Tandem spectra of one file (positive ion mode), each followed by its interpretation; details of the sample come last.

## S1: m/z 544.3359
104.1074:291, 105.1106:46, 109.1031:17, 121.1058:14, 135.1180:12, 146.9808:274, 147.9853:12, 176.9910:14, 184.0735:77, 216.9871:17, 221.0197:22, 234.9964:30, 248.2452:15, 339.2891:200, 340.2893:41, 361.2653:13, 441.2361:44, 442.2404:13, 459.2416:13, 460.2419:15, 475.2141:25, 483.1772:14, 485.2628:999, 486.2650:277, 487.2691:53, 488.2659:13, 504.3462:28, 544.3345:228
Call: Composition C26H52NNaO7P+; not identified further. Likely class: Glycerophospholipids. Estimated probability 1.00. Retention time: 419 s.
Peaks:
104.1074 = C5H14NO+
146.9808 = C2H5NaO4P+
339.2891 = C21H39O3+
441.2361 = C21H39NaO6P+ (C5H13NO lost)
485.2628 = C23H43NaO7P+ (C3H9N lost)
544.3345 = C26H52NNaO7P+ precursor

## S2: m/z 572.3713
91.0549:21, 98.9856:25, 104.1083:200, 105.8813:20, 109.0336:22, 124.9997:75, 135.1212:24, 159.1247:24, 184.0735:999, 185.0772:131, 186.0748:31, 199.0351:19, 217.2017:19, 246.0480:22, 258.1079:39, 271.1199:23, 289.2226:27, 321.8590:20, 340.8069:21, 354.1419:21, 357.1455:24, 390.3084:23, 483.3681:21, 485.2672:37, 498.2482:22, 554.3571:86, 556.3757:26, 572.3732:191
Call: [M+H]+ of LPC 22:4, C30H54NO7P. Estimated probability 0.95. Retention time: 434 s.
Peaks:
124.9997 = C2H6O4P+
554.3571 = C30H53NO6P+ (H2O lost)
572.3732 = C30H55NO7P+ precursor

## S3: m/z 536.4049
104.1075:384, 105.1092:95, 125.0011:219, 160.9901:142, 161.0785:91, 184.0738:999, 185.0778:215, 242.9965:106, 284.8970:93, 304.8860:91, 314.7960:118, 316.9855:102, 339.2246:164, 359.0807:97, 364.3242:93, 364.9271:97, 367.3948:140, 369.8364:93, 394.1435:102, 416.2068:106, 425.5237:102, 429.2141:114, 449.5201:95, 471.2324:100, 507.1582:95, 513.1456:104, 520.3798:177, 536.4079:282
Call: Composition C28H59NO6P+; not identified further. Estimated probability 0.93. Retention time: 480 s.
Peaks:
104.1075 = C5H14NO+
367.3948 = C25H51O+ (C3H8NO5P lost)
536.4079 = C28H59NO6P+ precursor

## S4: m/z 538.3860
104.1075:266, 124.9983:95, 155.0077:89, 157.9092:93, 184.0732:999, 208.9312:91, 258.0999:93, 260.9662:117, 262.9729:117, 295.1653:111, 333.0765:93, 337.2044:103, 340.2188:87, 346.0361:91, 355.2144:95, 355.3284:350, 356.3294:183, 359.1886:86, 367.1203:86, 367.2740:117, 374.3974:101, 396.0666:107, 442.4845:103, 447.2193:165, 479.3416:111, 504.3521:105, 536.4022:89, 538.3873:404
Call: Fragments are those of a lysophosphatidylcholine. Mass fits LPC 19:0, C27H56NO7P, as [M+H]+. The spectrum gives chain length, not branching or attachment site. Retention time: 481 s.
Peaks:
104.1075 = C5H14NO+
124.9983 = C2H6O4P+
295.1653 = C13H28O5P+
356.3294 = C25H42N+ (C2H15O7P lost)
538.3873 = C27H57NO7P+ precursor

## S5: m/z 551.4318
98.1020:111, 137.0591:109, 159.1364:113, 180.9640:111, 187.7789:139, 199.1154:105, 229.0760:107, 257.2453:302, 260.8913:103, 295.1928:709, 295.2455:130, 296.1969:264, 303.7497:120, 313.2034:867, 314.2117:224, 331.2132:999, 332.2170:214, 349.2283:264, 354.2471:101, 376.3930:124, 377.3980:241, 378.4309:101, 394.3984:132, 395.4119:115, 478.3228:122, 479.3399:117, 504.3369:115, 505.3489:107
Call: Not annotated. Retention time: 583 s.

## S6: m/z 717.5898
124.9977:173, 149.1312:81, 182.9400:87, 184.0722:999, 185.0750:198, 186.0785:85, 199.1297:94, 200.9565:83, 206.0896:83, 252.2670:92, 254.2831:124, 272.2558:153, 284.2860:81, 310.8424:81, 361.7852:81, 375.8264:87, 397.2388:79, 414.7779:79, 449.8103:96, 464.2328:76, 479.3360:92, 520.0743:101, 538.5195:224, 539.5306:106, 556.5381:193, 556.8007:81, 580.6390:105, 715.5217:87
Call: Fragments are those of a sphingomyelin. Mass fits SM 35:1;O2, C40H81N2O6P, as [M+H]+. Sum composition; the individual chains are not resolved. Retention time: 711 s.
Peaks:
124.9977 = C4HN2O3+
149.1312 = C11H17+
252.2670 = C17H34N+
254.2831 = C17H36N+
272.2558 = C16H34NO2+
538.5195 = C34H68NO3+ (C6H14NO3P lost)
580.6390 = C39H82NO+ (CNO5P lost)

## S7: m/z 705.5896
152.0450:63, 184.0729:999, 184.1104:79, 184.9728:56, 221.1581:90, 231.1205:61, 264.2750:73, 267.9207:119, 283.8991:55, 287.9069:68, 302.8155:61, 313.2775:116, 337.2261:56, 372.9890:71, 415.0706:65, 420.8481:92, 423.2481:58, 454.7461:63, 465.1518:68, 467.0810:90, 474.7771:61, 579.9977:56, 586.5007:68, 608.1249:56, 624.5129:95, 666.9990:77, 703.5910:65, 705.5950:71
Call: [M+H]+ of SM 34:0;O2, C39H81N2O6P (rule-based lipid annotation). Only the total of carbons and double bonds is known. Retention time: 716 s.
Peaks:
624.5129 = C37H71NO4P+ (C2H11NO2 lost)

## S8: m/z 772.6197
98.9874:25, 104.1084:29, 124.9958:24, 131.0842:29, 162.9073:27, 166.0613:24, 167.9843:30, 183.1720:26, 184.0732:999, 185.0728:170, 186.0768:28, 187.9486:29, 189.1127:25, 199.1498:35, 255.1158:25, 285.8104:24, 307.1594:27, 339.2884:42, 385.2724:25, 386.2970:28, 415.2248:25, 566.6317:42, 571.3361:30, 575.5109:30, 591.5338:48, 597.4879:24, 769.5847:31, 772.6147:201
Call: [M+H]+ of PC O-36:2, C44H86NO7P (rule-based lipid annotation). Retention time: 751 s.
Peaks:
339.2884 = C21H39O3+
591.5338 = C38H71O4+ (C6H16NO3P lost)
772.6147 = C44H87NO7P+ precursor

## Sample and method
Organism: Homo sapiens
MS platform: maXis
Method: organic extract, maXis
Material: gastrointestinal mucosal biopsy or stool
Title: Human dataset
Repository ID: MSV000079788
